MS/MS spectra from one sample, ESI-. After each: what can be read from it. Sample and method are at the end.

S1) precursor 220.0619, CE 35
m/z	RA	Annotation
99.9450	88
101.9405	43
129.8667	48
131.0369	55
132.0450	184	C8H6NO- (loss of C3H4O3)
143.9348	56
159.0319	96
160.0398	999	C9H6NO2- (loss of C2H4O2)
188.0347	309	C10H6NO3- (loss of CH4O)
220.0608	113	C11H10NO4- (precursor)
Interpretation: Ion formula C11H10NO4-; adduct and structure open. Eluted at 5.8 min.

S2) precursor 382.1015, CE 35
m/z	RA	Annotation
115.0032	170	C4H3O4-
134.0466	999	C5H4N5- deprotonated adenine
162.0778	89	C7H8N5-
206.0676	456	C8H8N5O2-
250.0569	45	C9H8N5O4-
266.0883	83	C10H12N5O4-
382.0995	419	C14H16N5O8- (precursor)
Interpretation: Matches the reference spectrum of S-N6-succinyladenosine. Formula C14H17N5O8, ion [M-H]-, structure O=C(O)CC(Nc1ncnc2c1ncn2C1OC(CO)C(O)C1O)C(=O)O. Compound class: Purine nucleosides. Eluted at 5.6 min.

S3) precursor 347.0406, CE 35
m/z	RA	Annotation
78.9586	999	O3P- metaphosphate
96.9692	409	H2O4P- dihydrogen phosphate
135.0307	250	C5H3N4O-
211.0006	116
347.0389	410	C10H12N4O8P- (precursor)
Interpretation: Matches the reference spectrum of Inosine-5'-monophosphate. Formula C10H13N4O8P, ion [M-H]-, structure O=c1[nH]cnc2c1ncn2C1OC(COP(=O)(O)O)C(O)C1O. Class: Nucleosides, nucleotides, and analogues / Purine nucleotides. Eluted at 5.6 min.

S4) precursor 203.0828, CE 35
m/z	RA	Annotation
59.0134	120	C2H3O2-
74.0242	533	C2H4NO2-
75.0015	118
116.0502	999	C8H6N- (loss of C3H5NO2)
142.0655	330	C10H8N- (loss of CH3NO2)
150.8875	118
159.0917	232	C10H11N2- (loss of CO2)
203.0817	554	C11H11N2O2- (precursor)
Interpretation: Ion formula C11H11N2O2-; adduct and structure open. Eluted at 5.6 min.

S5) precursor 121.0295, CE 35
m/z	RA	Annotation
92.0264	229	C6H4O-•
93.0340	31	C6H5O- (loss of CO)
115.1190	27
121.0289	999	C7H5O2- (precursor)
Interpretation: Ion formula C7H5O2-; adduct and structure open. May be an in-source fragment. Eluted at 5.5 min.

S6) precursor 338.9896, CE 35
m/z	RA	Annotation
78.9586	454	O3P-
96.9691	999	H2O4P-
158.9248	80
176.9351	49
241.0111	108	C6H10O8P- (loss of H3PO4)
338.9875	144	C6H13O12P2- (precursor)
Interpretation: C6H13O12P2-; most likely C6H14O12P2 as [M-H]-. No structure assigned. Likely class: Organooxygen compounds. Eluted at 5.7 min.
Structure candidates for C6H14O12P2 [M-H]-, most likely first: 30% Fosfructose, O=P(O)(O)OCC1OC(O)(COP(=O)(O)O)C(O)C1O; 14% 1,6-di-O-phosphono-fructose, O=C(COP(=O)(O)O)C(O)C(O)C(O)COP(=O)(O)O; 13% Fructose 2,6-bisphosphate, O=P(O)(O)OCC1OC(CO)(OP(=O)(O)O)C(O)C1O; 43% other

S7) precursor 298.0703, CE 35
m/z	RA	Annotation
78.9586	999	O3P-
96.9691	453	H2O4P-
298.0688	534	C9H17NO8P- (precursor)
Interpretation: Ion formula C9H17NO8P-; adduct and structure open. Eluted at 5.5 min.

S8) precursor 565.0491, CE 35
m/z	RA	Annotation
78.9586	455	O3P-
96.9692	287	H2O4P-
111.0194	68	C4H3N2O2-
158.9247	110
211.0006	90	C5H8O7P-
241.0112	130	C6H10O8P-
272.9562	90
323.0276	999
384.9831	88	C9H11N2O11P2-
565.0464	701	C15H23N2O17P2- (precursor)
Interpretation: [M-H]- of Uridine diphosphate glucose (C15H24N2O17P2); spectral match. O=c1nc(O)ccn1C1OC(COP(=O)(O)OP(=O)(O)OC2OC(CO)C(O)C(O)C2O)C(O)C1O Regioisomers cannot be ruled out by MS2. Belongs to Nucleosides, nucleotides, and analogues > Pyrimidine nucleotides. Eluted at 5.5 min.

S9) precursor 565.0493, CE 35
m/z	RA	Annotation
78.9586	460	O3P-
96.9692	277	H2O4P-
111.0196	62	C4H3N2O2-
158.9248	121
211.0007	91	C5H8O7P-
241.0112	133	C6H10O8P-
272.9564	94
323.0277	999
384.9832	92	C9H11N2O11P2-
565.0464	705	C15H23N2O17P2- (precursor)
Interpretation: Level 2: Uridine diphosphate glucose | C15H24N2O17P2 | [M-H]- | O=c1nc(O)ccn1C1OC(COP(=O)(O)OP(=O)(O)OC2OC(CO)C(O)C(O)C2O)C(O)C1O Regioisomers cannot be ruled out by MS2. Compound class: Nucleosides, nucleotides, and analogues / Pyrimidine nucleotides. Eluted at 5.6 min.

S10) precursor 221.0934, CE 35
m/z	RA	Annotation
73.0403	999	C2H5N2O-
141.0897	133
147.0442	231	C9H7O2- (loss of C2H6N2O)
164.0708	468	C9H10NO2- (loss of C2H3NO)
221.0927	769	C11H13N2O3- (precursor)
Interpretation: Ion formula C11H13N2O3-; adduct and structure open. Likely class: Carboxylic acids and derivatives. Eluted at 5.5 min.

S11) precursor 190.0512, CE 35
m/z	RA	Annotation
144.0449	46	C9H6NO- (loss of CH2O2)
146.0241	236
147.0320	999	C8H5NO2-•
159.0320	84
160.0398	301	C9H6NO2- (loss of CH2O)
172.0396	58	C10H6NO2- (loss of H2O)
190.0502	421	C10H8NO3- (precursor)
Interpretation: Ion formula C10H8NO3-; adduct and structure open. Eluted at 5.7 min.

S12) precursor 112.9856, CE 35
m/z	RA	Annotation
68.9953	999	CF3- (loss of CO2)
74.0332	133
84.9901	441	CF3O- (loss of CO)
112.9849	307	C2F3O2- (precursor)
Interpretation: C2F3O2-; most likely C2HF3O2 as [M-H]-. No structure assigned. Likely class: Carboxylic acids and derivatives. Eluted at 5.6 min.
Structure candidates for C2HF3O2 [M-H]-, most likely first: 41% Trifluoroacetic acid, O=C(O)C(F)(F)F; 21% 2,2-difluoro-2-hydroxyacetyl fluoride, O=C(F)C(O)(F)F; 3% fluoro 2,2-difluoroacetate, O=C(OF)C(F)F; 35% other

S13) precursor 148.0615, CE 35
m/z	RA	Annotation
70.0293	724	C3H4NO- (loss of C2H6O3)
72.0950	156
80.0798	144
120.0661	999	C4H10NO3- (loss of CO)
130.0505	163	C5H8NO3- (loss of H2O)
148.0609	194	C5H10NO4- (precursor)
Interpretation: Best ion formula, uncertain: C5H10NO4-. Eluted at 5.4 min.
Structure candidates for C5H11NO4 [M-H]-, most likely first: 36% N-[1,3-dihydroxy-2-(hydroxymethyl)propan-2-yl]formamide, O=CNC(CO)(CO)CO; 10% N-(2,3,4-trihydroxybutyl)formamide, O=CNCC(O)C(O)CO; 4% N-(1,3,4-trihydroxybutan-2-yl)formamide, O=CNC(CO)C(O)CO; 50% other

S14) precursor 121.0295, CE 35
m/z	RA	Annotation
50.0805	23
92.0262	207	C6H4O-•
93.0340	53	C6H5O- (loss of CO)
121.0290	999	C7H5O2- (precursor)
Interpretation: Ion formula C7H5O2-; adduct and structure open. Eluted at 5.7 min.

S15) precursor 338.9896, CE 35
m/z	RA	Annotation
78.9586	452	O3P-
96.9692	999	H2O4P-
138.9793	51	C2H4O5P-
158.9246	66
162.8383	61
176.9351	42
241.0115	134
338.9876	155	C6H13O12P2- (precursor)
Interpretation: C6H13O12P2-; most likely C6H14O12P2 as [M-H]-. No structure assigned. Likely class: Organooxygen compounds. Eluted at 5.7 min.
Structure candidates for C6H14O12P2 [M-H]-, most likely first: 30% Fosfructose, O=P(O)(O)OCC1OC(O)(COP(=O)(O)O)C(O)C1O; 14% 1,6-di-O-phosphono-fructose, O=C(COP(=O)(O)O)C(O)C(O)C(O)COP(=O)(O)O; 13% Fructose 2,6-bisphosphate, O=P(O)(O)OCC1OC(CO)(OP(=O)(O)O)C(O)C1O; 43% other

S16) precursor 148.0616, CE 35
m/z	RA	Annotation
70.0293	576	C3H4NO- (loss of C2H6O3)
95.8888	138
96.0908	136
120.0661	999	C4H10NO3- (loss of CO)
137.1665	138
Interpretation: Ion formula C5H10NO4-; adduct and structure open. Eluted at 5.8 min.

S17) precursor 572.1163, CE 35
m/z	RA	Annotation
78.9586	83	O3P-
96.9692	41	H2O4P-
111.0196	72	C4H3N2O2-
134.0466	999	C5H4N5-
192.9900	57
211.0006	143
323.0279	44
328.0442	87
437.0589	85
572.1136	639	C19H23N7O12P- (precursor)
Interpretation: C19H23N7O12P-; most likely C19H24N7O12P as [M-H]-. No structure assigned. Eluted at 5.4 min.
Structure candidates for C19H24N7O12P [M-H]-, most likely first: 48% Nc1ncnc2c1ncn2C1OC(CO)C(OP(=O)(O)OCC2OC(n3ccc(=O)[nH]c3=O)C(O)C2O)C1O; 15% Uridylyladenosine, Nc1ncnc2c1ncn2C1OC(COP(=O)(O)OC2C(CO)OC(n3ccc(=O)[nH]c3=O)C2O)C(O)C1O; 7% Nc1ncnc2c1ncn2C1OC(CO)C(O)C1OP(=O)(O)OCC1OC(n2ccc(=O)[nH]c2=O)C(O)C1O; 5% Nc1ncnc2c1ncn2C1OC(COP(=O)(O)OC2C(O)C(CO)OC2n2ccc(O)nc2=O)C(O)C1O; 25% other

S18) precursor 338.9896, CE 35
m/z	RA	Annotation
78.9586	515	O3P-
96.9691	999	H2O4P-
158.9247	74
176.9352	64
203.0819	49
225.0641	55
241.0113	139	C6H10O8P- (loss of H3PO4)
271.0691	43
338.9875	144	C6H13O12P2- (precursor)
Interpretation: C6H13O12P2-; most likely C6H14O12P2 as [M-H]-. No structure assigned. Likely class: Organooxygen compounds. Eluted at 5.6 min.
Structure candidates for C6H14O12P2 [M-H]-, most likely first: 30% Fosfructose, O=P(O)(O)OCC1OC(O)(COP(=O)(O)O)C(O)C1O; 14% 1,6-di-O-phosphono-fructose, O=C(COP(=O)(O)O)C(O)C(O)C(O)COP(=O)(O)O; 13% Fructose 2,6-bisphosphate, O=P(O)(O)OCC1OC(CO)(OP(=O)(O)O)C(O)C1O; 43% other

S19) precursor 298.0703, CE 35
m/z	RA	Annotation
78.9586	999	O3P-
96.9692	446	H2O4P-
114.0555	216	C5H8NO2-
212.1396	45
298.0687	607	C9H17NO8P- (precursor)
Interpretation: Ion formula C9H17NO8P-; adduct and structure open. Eluted at 5.5 min.

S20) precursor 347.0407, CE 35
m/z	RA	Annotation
78.9586	999	O3P- metaphosphate
96.9692	350	H2O4P- dihydrogen phosphate
126.8803	63
135.0306	285	C5H3N4O-
150.9794	48	C3H4O5P-
211.0006	107
347.0391	350	C10H12N4O8P- (precursor)
Interpretation: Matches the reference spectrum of Inosine-5'-monophosphate. Formula C10H13N4O8P, ion [M-H]-, structure O=c1[nH]cnc2c1ncn2C1OC(COP(=O)(O)O)C(O)C1O. Belongs to Nucleosides, nucleotides, and analogues > Purine nucleotides. Eluted at 5.7 min.

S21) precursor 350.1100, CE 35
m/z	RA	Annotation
87.0083	999	C3H3O3-
98.0605	169	C5H8NO-
118.0654	122	C8H8N-
164.0708	59	C9H10NO2-
170.0450	149	C7H8NO4-
191.9184	55
210.1281	262
275.9051	77
304.0239	57
320.1491	220
Interpretation: C13H20NO10-; most likely C13H21NO10 as [M-H]-. No structure assigned. Likely class: Organooxygen compounds. Eluted at 5.4 min.
Structure candidates for C13H21NO10 [M-H]-, most likely first: 30% N-Acetyl-9-O-acetylneuraminic acid, CC(=O)NC1C(O)CC(O)(C(=O)O)OC1C(O)C(O)COC(C)=O; 9% CC(=O)NC1C(O)CC(O)(C(=O)O)OC1C(O)C(CO)OC(C)=O; 6% 7-O-Acetyl-N-acetylneuraminic acid, CC(=O)NC1C(O)CC(O)(C(=O)O)OC1C(OC(C)=O)C(O)CO; 5% CC(=O)NC1C(O)CC(O)(C(=O)O)OC1C(O)C(O)CCC(=O)O; 50% other

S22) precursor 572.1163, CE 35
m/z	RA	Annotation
78.9586	102	O3P-
96.9690	41	H2O4P-
111.0195	68	C4H3N2O2-
134.0466	999	C5H4N5-
192.9902	55
211.0007	141
323.0273	60
328.0445	76
437.0588	79
572.1138	610	C19H23N7O12P- (precursor)
Interpretation: C19H23N7O12P-; most likely C19H24N7O12P as [M-H]-. No structure assigned. Eluted at 5.5 min.
Structure candidates for C19H24N7O12P [M-H]-, most likely first: 48% Nc1ncnc2c1ncn2C1OC(CO)C(OP(=O)(O)OCC2OC(n3ccc(=O)[nH]c3=O)C(O)C2O)C1O; 15% Uridylyladenosine, Nc1ncnc2c1ncn2C1OC(COP(=O)(O)OC2C(CO)OC(n3ccc(=O)[nH]c3=O)C2O)C(O)C1O; 7% Nc1ncnc2c1ncn2C1OC(CO)C(O)C1OP(=O)(O)OCC1OC(n2ccc(=O)[nH]c2=O)C(O)C1O; 5% Nc1ncnc2c1ncn2C1OC(COP(=O)(O)OC2C(O)C(CO)OC2n2ccc(O)nc2=O)C(O)C1O; 25% other

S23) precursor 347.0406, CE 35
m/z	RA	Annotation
78.9586	999	O3P- metaphosphate
92.0248	40	C4H2N3-
96.9692	461	H2O4P- dihydrogen phosphate
135.0306	299	C5H3N4O-
150.9793	48	C3H4O5P-
211.0005	120
347.0391	389	C10H12N4O8P- (precursor)
Interpretation: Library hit: Inosine-5'-monophosphate; C10H13N4O8P; [M-H]-; OP(=O)(O)OCC1OC(n2cnc3c(=O)[nH]cnc32)C(O)C1O. Belongs to Purine nucleotides. Eluted at 5.5 min.

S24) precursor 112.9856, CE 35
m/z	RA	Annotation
56.0671	140
68.9953	999	CF3- (loss of CO2)
76.0122	122
84.9902	387	CF3O- (loss of CO)
97.0334	132
112.9850	222	C2F3O2- (precursor)
Interpretation: C2F3O2-; most likely C2HF3O2 as [M-H]-. No structure assigned. Eluted at 5.6 min.
Structure candidates for C2HF3O2 [M-H]-, most likely first: 41% Trifluoroacetic acid, O=C(O)C(F)(F)F; 23% 2,2-difluoro-2-hydroxyacetyl fluoride, O=C(F)C(O)(F)F; 3% difluoromethyl carbonofluoridate, O=C(F)OC(F)F; 33% other

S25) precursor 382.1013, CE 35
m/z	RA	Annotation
71.0133	44	C3H3O2-
115.0032	180	C4H3O4-
134.0467	999	C5H4N5- deprotonated adenine
162.0779	97	C7H8N5-
206.0677	518	C8H8N5O2-
250.0575	50	C9H8N5O4-
266.0888	77	C10H12N5O4-
382.0994	511	C14H16N5O8- (precursor)
Interpretation: C14H17N5O8, seen as [M-H]-. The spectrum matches S-N6-succinyladenosine, C(O)C1OC(n2cnc3c(NC(CC(=O)O)C(=O)O)ncnc32)C(O)C1O (MSI level 2). (Nucleosides, nucleotides, and analogues > Purine nucleosides). Eluted at 5.5 min.

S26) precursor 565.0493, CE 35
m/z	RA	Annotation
78.9586	454	O3P-
96.9692	299	H2O4P-
158.9248	129
211.0007	98	C5H8O7P-
241.0112	141	C6H10O8P-
272.9562	83
320.9778	62
323.0276	999
384.9833	81	C9H11N2O11P2-
565.0463	670	C15H23N2O17P2- (precursor)
Interpretation: Neutral formula C15H24N2O17P2 ([M-H]-); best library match Uridine diphosphate glucose, SMILES O=c1nc(O)ccn1C1OC(COP(=O)(O)OP(=O)(O)OC2OC(CO)C(O)C(O)C2O)C(O)C1O. No standard was run, so an isomer is possible. Belongs to Nucleosides, nucleotides, and analogues > Pyrimidine nucleotides. Eluted at 5.7 min.

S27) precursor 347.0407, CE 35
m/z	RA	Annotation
78.9586	999	O3P- metaphosphate
96.9692	446	H2O4P- dihydrogen phosphate
126.8802	55
135.0307	249	C5H3N4O-
150.9792	58	C3H4O5P-
211.0006	117
347.0388	373	C10H12N4O8P- (precursor)
Interpretation: [M-H]-, C10H13N4O8P, OC1C(O)C(COP(=O)(O)O)OC1n1cnc2c(=O)[nH]cnc21, Inosine-5'-monophosphate [level 2]. (Purine nucleotides). Eluted at 5.7 min.

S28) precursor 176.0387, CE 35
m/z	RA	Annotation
63.0806	251
98.0242	999	C4H4NO2- (loss of C2H6OS)
117.9281	423
118.9657	405
128.0350	556	C5H6NO3- (loss of CH4S)
147.9638	310
176.0356	375	C6H10NO3S- (precursor)
Interpretation: Ion formula C6H10NO3S-; adduct and structure open. Eluted at 5.5 min.

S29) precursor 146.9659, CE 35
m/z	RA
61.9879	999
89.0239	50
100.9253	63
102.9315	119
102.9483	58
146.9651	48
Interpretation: Not annotated. Eluted at 5.6 min.

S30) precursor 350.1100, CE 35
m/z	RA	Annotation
87.0083	999	C3H3O3-
98.0607	230	C5H8NO-
100.0399	58	C4H6NO2-
147.0448	58	C9H7O2-
164.0710	47	C9H10NO2-
170.0452	182	C7H8NO4-
210.1278	99
257.8951	63
282.8563	44
320.1487	140
Interpretation: C13H20NO10-; most likely C13H21NO10 as [M-H]-. No structure assigned. Likely class: Organooxygen compounds. Eluted at 5.5 min.
Structure candidates for C13H21NO10 [M-H]-, most likely first: 47% N-Acetyl-9-O-acetylneuraminic acid, CC(=O)NC1C(O)CC(O)(C(=O)O)OC1C(O)C(O)COC(C)=O; 10% 7-O-Acetyl-N-acetylneuraminic acid, CC(=O)NC1C(O)CC(O)(C(=O)O)OC1C(OC(C)=O)C(O)CO; 5% CC(=O)NC(C(O)CC(=O)C(=O)O)C(O)C(O)C(O)COC(C)=O; 4% CC(=O)NC1C(O)CC(O)(C(=O)O)OC1C(O)C(CO)OC(C)=O; 3% CC(=O)NC1C(OC(C)=O)CC(O)(C(=O)O)OC1C(O)C(O)CO; 31% other

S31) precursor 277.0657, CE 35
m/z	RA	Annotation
131.0370	114	C8H5NO-•
157.0527	104	C10H7NO-•
172.0760	71	C11H10NO-
199.0870	999	C12H11N2O- (loss of CH2O2S)
Interpretation: C13H13N2O3S-; most likely C13H14N2O3S as [M-H]-. No structure assigned. Eluted at 5.5 min.
Structure candidates for C13H14N2O3S [M-H]-, most likely first: 18% O=C(O)C1CSC(Cc2c[nH]c3ccc(O)cc23)N1; 82% other

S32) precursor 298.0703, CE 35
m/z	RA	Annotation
78.9586	999	O3P-
96.9692	451	H2O4P-
298.0688	606	C9H17NO8P- (precursor)
Interpretation: Ion formula C9H17NO8P-; adduct and structure open. Likely class: Carboxylic acids and derivatives. Eluted at 5.6 min.

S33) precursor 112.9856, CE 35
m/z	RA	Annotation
66.0590	133
68.9953	999	CF3- (loss of CO2)
84.9901	483	CF3O- (loss of CO)
107.8609	152
112.9850	356	C2F3O2- (precursor)
Interpretation: C2F3O2-; most likely C2HF3O2 as [M-H]-. No structure assigned. Likely class: Carboxylic acids and derivatives. Eluted at 5.5 min.
Structure candidates for C2HF3O2 [M-H]-, most likely first: 49% Trifluoroacetic acid, O=C(O)C(F)(F)F; 15% 2,2-difluoro-2-hydroxyacetyl fluoride, O=C(F)C(O)(F)F; 36% other

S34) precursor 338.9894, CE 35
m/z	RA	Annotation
78.9586	430	O3P-
96.9692	999	H2O4P-
158.9247	88
176.9350	50
241.0114	145	C6H10O8P- (loss of H3PO4)
338.9879	182	C6H13O12P2- (precursor)
Interpretation: C6H13O12P2-; most likely C6H14O12P2 as [M-H]-. No structure assigned. Likely class: Organooxygen compounds. Eluted at 5.4 min.
Structure candidates for C6H14O12P2 [M-H]-, most likely first: 30% Fosfructose, O=P(O)(O)OCC1OC(O)(COP(=O)(O)O)C(O)C1O; 14% 1,6-di-O-phosphono-fructose, O=C(COP(=O)(O)O)C(O)C(O)C(O)COP(=O)(O)O; 13% Fructose 2,6-bisphosphate, O=P(O)(O)OCC1OC(CO)(OP(=O)(O)O)C(O)C1O; 43% other

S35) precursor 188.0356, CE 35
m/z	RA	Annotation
99.9248	66
125.8728	99
132.0451	430	C8H6NO- (loss of C2O2)
141.8676	422
143.8978	78
159.0324	99
159.8931	87
160.0398	999	C9H6NO2- (loss of CO)
188.0347	437	C10H6NO3- (precursor)
Interpretation: C10H6NO3-; most likely C10H7NO3 as [M-H]-. No structure assigned. Eluted at 5.8 min.
Structure candidates for C10H7NO3 [M-H]-, most likely first: 7% [1,3]Dioxolo[4,5-g]isoquinolin-5(6H)-one, O=c1[nH]ccc2cc3c(cc12)OCO3; 4% 5H-[1,3]dioxolo[4,5-g]quinolin-8-one, O=c1cc[nH]c2cc3c(cc12)OCO3; 89% other

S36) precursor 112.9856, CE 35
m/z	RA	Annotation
65.9393	94
68.9953	999	CF3- (loss of CO2)
84.9902	196	CF3O- (loss of CO)
112.9848	204	C2F3O2- (precursor)
Interpretation: C2F3O2-; most likely C2HF3O2 as [M-H]-. No structure assigned. Likely class: Carboxylic acids and derivatives. Eluted at 5.7 min.
Structure candidates for C2HF3O2 [M-H]-, most likely first: 41% Trifluoroacetic acid, O=C(O)C(F)(F)F; 20% 2,2-difluoro-2-hydroxyacetyl fluoride, O=C(F)C(O)(F)F; 39% other

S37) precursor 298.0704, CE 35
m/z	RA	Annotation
78.9586	999	O3P-
96.9692	539	H2O4P-
298.0689	598	C9H17NO8P- (precursor)
Interpretation: Ion formula C9H17NO8P-; adduct and structure open. Eluted at 5.7 min.

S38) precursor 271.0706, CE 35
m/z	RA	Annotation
74.0242	98	C2H4NO2-
116.0501	281	C8H6N-
130.0655	46	C9H8N-
142.0656	62	C10H8N-
159.0922	91	C10H11N2-
203.0819	999	C11H11N2O2- (loss of CHNaO2)
225.0639	270	C11H10N2NaO2- (loss of CH2O2)
Interpretation: Ion formula C12H12N2NaO4-; adduct and structure open. Another ion of the same compound would help confirm this. Eluted at 5.6 min.

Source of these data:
Organism: Homo sapiens
MS platform: Thermo Fusion Tribrid Orbitrap
Material: colon biopsy
Treatment: none (non-IBD control)
Clinical group: non-IBD control
Sample metadata: sample source: Biopsy; factor: Control; chromatography: Reversed phase; ACQUITY UPLC CSH C18 (100 x 1 mm, 1.7 um)
Dataset: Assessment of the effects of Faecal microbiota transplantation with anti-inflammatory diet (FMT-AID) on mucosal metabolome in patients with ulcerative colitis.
